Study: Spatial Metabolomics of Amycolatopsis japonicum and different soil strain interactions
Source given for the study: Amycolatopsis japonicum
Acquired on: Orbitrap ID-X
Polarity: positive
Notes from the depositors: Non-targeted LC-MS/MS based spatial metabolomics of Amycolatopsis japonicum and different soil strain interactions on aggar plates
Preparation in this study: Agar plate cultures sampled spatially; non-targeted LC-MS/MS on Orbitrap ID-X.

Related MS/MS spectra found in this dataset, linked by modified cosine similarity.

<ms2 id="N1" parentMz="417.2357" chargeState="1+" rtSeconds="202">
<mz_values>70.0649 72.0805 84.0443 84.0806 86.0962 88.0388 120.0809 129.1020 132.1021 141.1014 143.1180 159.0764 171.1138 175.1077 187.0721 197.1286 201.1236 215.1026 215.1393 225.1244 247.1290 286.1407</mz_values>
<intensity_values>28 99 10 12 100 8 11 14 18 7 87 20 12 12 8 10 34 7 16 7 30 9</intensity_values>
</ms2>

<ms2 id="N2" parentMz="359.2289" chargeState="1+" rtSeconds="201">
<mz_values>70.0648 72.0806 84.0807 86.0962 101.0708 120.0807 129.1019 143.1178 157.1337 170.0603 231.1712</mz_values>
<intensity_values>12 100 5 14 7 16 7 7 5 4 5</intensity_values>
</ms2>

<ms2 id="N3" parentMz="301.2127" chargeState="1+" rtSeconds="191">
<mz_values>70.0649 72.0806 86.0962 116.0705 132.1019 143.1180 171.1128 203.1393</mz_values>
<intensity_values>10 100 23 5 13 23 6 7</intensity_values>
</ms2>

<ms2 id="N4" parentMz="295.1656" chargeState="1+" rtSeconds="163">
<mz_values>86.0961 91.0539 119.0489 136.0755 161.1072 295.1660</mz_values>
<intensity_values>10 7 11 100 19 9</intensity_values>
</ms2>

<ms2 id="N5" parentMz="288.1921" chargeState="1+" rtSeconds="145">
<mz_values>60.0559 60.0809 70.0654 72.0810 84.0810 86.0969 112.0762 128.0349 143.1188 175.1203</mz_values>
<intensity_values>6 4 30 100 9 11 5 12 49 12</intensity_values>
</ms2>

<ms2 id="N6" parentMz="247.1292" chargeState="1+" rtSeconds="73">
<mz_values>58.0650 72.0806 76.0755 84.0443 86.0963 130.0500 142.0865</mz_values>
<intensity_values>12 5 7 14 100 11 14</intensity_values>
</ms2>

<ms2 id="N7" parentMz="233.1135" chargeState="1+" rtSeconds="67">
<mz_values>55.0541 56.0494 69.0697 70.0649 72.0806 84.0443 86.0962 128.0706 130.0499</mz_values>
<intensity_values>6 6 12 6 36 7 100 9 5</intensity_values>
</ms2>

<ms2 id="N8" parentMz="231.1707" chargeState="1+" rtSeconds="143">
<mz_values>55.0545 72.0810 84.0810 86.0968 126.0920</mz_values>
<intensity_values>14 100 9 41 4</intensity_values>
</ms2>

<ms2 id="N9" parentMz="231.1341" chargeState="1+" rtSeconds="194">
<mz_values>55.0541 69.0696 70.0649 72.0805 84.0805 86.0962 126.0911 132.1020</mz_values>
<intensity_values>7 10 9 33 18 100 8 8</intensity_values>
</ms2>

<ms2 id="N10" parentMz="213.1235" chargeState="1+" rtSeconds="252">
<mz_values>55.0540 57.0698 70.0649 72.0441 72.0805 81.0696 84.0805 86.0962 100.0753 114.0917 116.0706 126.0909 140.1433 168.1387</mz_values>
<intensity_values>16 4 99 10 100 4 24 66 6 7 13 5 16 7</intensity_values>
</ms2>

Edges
N4 - N8: 63.9949 (+C4O)
N8 - N10: 18.0472 (+CH6)
N2 - N8: 128.0582 (+C5H8N2O2)
N9 - N10: 18.0106 (+H2O)
N2 - N3: 58.0163 (+CH2N2O)
N1 - N2: 58.0068 (+C2H2O2)
N2 - N5: 71.0368 (+C3H5NO)
N7 - N9: 1.9794 (+O -CH2)
N6 - N9: 15.9950 (+O)

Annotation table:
N8: [M+H]+, C11H22N2O3, C(=O)(NC(C(=O)O)C(C)CC)C(N)C(C)C, ValylIsoleucine [level 2] No standard was run, so an isomer is possible.
N4: Main product ions: 161.1072 C10H13N2+, 136.0755 C8H10NO+, 119.0489 C8H7O+. H-Tyr-Leu-OH, CC(C)CC(NC(=O)C(N)Cc1ccc(O)cc1)C(=O)O or a close isomer (C15H22N2O4, [M+H]+).
N10: Ion C10H17N2O3+, likely [M+H]+ of C10H16N2O3; structure open.
N2: Ion C16H31N4O5+, likely [M+H]+ of C16H30N4O5; structure open.
N9: Main product ions: 86.0962 C5H12N+, 72.0805 C4H10N+. The ion is C10H19N2O4+.
N3: Ion C15H29N2O4+, likely [M+H]+ of C15H28N2O4; structure open.
N1: Ion C18H33N4O7+, likely [M+H]+ of C18H32N4O7; structure open.
N5: Ion C13H26N3O4+, likely [M+H]+ of C13H25N3O4; structure open.
N7: Fragment formulas: 128.0706 C6H10NO2+, 86.0962 C5H12N+, 84.0443 C4H6NO+, 72.0806 C4H10N+, 69.0697 C5H9+, 56.0494 C3H6N+. Ion C9H17N2O5+, likely [M+H]+ of C9H16N2O5; structure open.
N6: Ion C10H19N2O5+, likely [M+H]+ of C10H18N2O5; structure open.
